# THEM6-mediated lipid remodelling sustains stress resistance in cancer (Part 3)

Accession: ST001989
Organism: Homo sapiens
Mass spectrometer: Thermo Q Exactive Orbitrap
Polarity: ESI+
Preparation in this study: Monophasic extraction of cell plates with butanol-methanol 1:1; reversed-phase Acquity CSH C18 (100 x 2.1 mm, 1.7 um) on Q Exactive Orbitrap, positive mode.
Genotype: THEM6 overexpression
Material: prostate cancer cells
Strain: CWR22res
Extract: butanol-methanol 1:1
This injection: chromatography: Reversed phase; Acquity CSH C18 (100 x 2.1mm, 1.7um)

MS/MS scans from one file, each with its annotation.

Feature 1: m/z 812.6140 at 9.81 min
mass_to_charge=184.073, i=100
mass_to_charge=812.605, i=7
[M+H]+ of PC 38:3, C46H86NO8P (rule-based lipid annotation). Only the total of carbons and double bonds is known.
Assigned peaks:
m/z 184.073 C5H15NO4P+
m/z 812.605 C46H87NO8P+ (precursor)

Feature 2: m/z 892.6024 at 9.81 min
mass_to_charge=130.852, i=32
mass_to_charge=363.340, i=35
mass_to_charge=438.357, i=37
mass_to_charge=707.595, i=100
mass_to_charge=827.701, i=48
Fragments are those of a phosphatidylserine. Mass fits PS 44:6, C50H86NO10P, as [M+H]+.
Assigned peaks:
m/z 438.357 C26H48NO4+

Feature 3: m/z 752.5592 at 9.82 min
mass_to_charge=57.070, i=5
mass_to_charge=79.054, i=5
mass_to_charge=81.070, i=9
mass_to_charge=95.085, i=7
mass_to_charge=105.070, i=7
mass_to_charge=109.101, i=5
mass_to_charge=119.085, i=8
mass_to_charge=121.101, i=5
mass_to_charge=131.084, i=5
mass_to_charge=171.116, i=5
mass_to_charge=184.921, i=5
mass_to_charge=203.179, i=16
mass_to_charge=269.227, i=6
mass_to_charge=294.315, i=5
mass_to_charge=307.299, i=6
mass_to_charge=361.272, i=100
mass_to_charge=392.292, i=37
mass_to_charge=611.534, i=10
[M+H]+ of PE O-38:5, C43H78NO7P.
Assigned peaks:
m/z 57.070 C4H9+
m/z 79.054 C6H7+
m/z 81.070 C6H9+
m/z 95.085 C7H11+
m/z 105.070 C8H9+
m/z 109.101 C8H13+
m/z 119.085 C9H11+
m/z 121.101 C9H13+
m/z 131.084 C10H11+
m/z 171.116 C13H15+
m/z 203.179 C15H23+
m/z 269.227 C20H29+
m/z 294.315 C20H40N+
m/z 307.299 C21H39O+
m/z 361.272 C23H37O3+
m/z 392.292 C20H43NO4P+

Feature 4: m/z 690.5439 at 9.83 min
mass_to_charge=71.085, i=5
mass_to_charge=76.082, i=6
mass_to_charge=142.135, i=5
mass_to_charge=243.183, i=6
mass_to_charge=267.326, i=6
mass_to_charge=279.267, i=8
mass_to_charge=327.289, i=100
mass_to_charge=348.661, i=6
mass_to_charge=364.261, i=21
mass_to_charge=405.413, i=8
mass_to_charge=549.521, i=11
C38H77NO7P+; most likely C38H76NO7P as [M+H]+. No structure assigned. Class: Glycerophospholipids.
Assigned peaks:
m/z 71.085 C5H11+
m/z 279.267 C19H35O+
m/z 327.289 C20H39O3+
m/z 549.521 C36H69O3+ (C2H8NO4P lost)

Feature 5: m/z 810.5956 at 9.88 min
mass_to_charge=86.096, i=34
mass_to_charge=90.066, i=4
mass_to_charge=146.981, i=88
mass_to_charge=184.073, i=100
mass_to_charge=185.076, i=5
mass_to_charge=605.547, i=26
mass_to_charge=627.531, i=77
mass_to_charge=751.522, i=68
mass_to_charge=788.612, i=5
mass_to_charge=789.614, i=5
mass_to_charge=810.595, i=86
Ion formula C44H86NNaO8P+; adduct and structure open. Class: Glycerophospholipids.
Assigned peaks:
m/z 86.096 C5H12N+
m/z 146.981 C2H5NaO4P+
m/z 751.522 C41H77NaO8P+ (C3H9N lost)
m/z 810.595 C44H86NNaO8P+ (precursor)

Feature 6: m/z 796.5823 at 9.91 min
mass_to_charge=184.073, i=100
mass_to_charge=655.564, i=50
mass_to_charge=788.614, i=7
Ion formula C45H83NO8P+; adduct and structure open. Class: Glycerophospholipids.
Assigned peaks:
m/z 184.073 C5H15NO4P+
m/z 655.564 C43H75O4+ (C2H8NO4P lost)

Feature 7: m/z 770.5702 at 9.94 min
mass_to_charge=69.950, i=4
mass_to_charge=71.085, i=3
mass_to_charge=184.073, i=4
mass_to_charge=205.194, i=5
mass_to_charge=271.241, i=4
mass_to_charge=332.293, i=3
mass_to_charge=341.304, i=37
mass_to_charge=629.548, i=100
Lipid: PE 38:3 (C43H80NO8P, [M+H]+).
Assigned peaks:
m/z 205.194 C15H25+
m/z 271.241 C20H31+
m/z 341.304 C21H41O3+
m/z 629.548 C41H73O4+ (C2H8NO4P lost)

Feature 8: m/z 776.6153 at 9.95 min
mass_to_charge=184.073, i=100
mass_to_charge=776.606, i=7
[M+H]+ of PC 35:0, C43H86NO8P (rule-based lipid annotation).
Assigned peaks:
m/z 184.073 C5H15NO4P+
m/z 776.606 C43H87NO8P+ (precursor)

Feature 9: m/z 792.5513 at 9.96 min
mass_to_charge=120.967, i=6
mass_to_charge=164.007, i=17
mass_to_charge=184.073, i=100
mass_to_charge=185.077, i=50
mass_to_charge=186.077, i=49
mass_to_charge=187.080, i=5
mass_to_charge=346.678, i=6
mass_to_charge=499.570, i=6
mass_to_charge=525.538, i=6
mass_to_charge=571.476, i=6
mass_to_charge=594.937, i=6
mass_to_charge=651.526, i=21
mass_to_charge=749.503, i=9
Ion formula C43H80NNaO8P+; adduct and structure open. Class: Glycerophospholipids. Another ion of the same compound would help confirm this.
Assigned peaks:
m/z 164.007 C2H8NNaO4P+

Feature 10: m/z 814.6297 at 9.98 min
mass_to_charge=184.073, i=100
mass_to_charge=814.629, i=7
C46H89NO8P+; most likely C46H88NO8P as [M+H]+. No structure assigned. Class: Glycerophospholipids.
Assigned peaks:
m/z 184.073 C5H15NO4P+
m/z 814.629 C46H89NO8P+ (precursor)

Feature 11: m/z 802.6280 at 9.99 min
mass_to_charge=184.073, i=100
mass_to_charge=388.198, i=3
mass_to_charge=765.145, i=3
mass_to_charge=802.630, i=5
Fragments are those of a phosphatidylcholine. Mass fits PC 37:1, C45H88NO8P, as [M+H]+. Only the total of carbons and double bonds is known.
Assigned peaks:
m/z 184.073 C5H15NO4P+
m/z 802.630 C45H89NO8P+ (precursor)

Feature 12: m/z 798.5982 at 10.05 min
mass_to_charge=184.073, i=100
Ion formula C45H85NO8P+; adduct and structure open. Class: Glycerophospholipids.
Assigned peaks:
m/z 184.073 C5H15NO4P+

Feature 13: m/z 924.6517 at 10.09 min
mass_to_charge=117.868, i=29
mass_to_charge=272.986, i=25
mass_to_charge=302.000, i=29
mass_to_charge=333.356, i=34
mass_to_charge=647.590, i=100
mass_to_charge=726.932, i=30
Formula only (level 4): ion C48H95NO13P+; adduct uncertain.
Assigned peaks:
m/z 272.986 C9H5O10+

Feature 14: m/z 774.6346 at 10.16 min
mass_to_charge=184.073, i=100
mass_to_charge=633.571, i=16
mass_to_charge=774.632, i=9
Lipid: PC O-36:1 (C44H88NO7P, [M+H]+).
Assigned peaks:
m/z 184.073 C5H15NO4P+
m/z 774.632 C44H89NO7P+ (precursor)

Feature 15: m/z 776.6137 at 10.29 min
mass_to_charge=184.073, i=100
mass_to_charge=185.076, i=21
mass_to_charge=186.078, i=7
phosphatidylcholine; PC 35:0; C43H86NO8P; [M+H]+. Only the total of carbons and double bonds is known.
Assigned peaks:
m/z 184.073 C5H15NO4P+

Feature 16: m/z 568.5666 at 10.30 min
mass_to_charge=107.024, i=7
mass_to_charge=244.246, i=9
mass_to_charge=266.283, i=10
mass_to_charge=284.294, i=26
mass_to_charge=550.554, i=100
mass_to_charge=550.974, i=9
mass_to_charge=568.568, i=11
[M+H]+ of Cer 36:0;O2, C36H73NO3.
Assigned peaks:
m/z 266.283 C18H36N+
m/z 284.294 C18H38NO+
m/z 550.554 C36H72NO2+ (H2O lost)
m/z 568.568 C36H74NO3+ (precursor)

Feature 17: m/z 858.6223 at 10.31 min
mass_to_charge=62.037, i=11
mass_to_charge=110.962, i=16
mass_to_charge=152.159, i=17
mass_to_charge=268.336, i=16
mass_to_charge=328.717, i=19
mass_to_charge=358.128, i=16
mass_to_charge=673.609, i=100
Fragments are those of a phosphatidylserine. Mass fits PS 41:2, C47H88NO10P, as [M+H]+. Only the total of carbons and double bonds is known.
Assigned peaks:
m/z 358.128 C19H20NO6+
m/z 673.609 C44H81O4+ (C3H8NO6P lost)

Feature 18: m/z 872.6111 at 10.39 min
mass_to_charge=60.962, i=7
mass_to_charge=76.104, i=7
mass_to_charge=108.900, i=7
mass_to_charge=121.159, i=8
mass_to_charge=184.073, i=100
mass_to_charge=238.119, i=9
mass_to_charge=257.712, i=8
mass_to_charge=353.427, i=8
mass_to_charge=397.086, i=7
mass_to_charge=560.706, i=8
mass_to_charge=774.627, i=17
Formula only (level 4): ion C51H87NO8P+; adduct uncertain.
Assigned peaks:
m/z 184.073 C5H15NO4P+
m/z 238.119 C9H21NO4P+
m/z 774.627 C48H87O5P+•

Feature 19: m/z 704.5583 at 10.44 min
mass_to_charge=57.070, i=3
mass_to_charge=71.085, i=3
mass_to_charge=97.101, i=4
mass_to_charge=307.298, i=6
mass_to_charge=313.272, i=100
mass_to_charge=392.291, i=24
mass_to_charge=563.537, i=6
[M+H]+ of PE O-34:1, C39H78NO7P.
Assigned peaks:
m/z 307.298 C21H39O+
m/z 313.272 C19H37O3+
m/z 392.291 C20H43NO4P+
m/z 563.537 C37H71O3+ (C2H8NO4P lost)

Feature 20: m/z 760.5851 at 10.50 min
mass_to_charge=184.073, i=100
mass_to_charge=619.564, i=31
Ion formula C42H83NO8P+; adduct and structure open. Class: Glycerophospholipids.
Assigned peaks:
m/z 184.073 C5H15NO4P+
m/z 619.564 C40H75O4+ (C2H8NO4P lost)
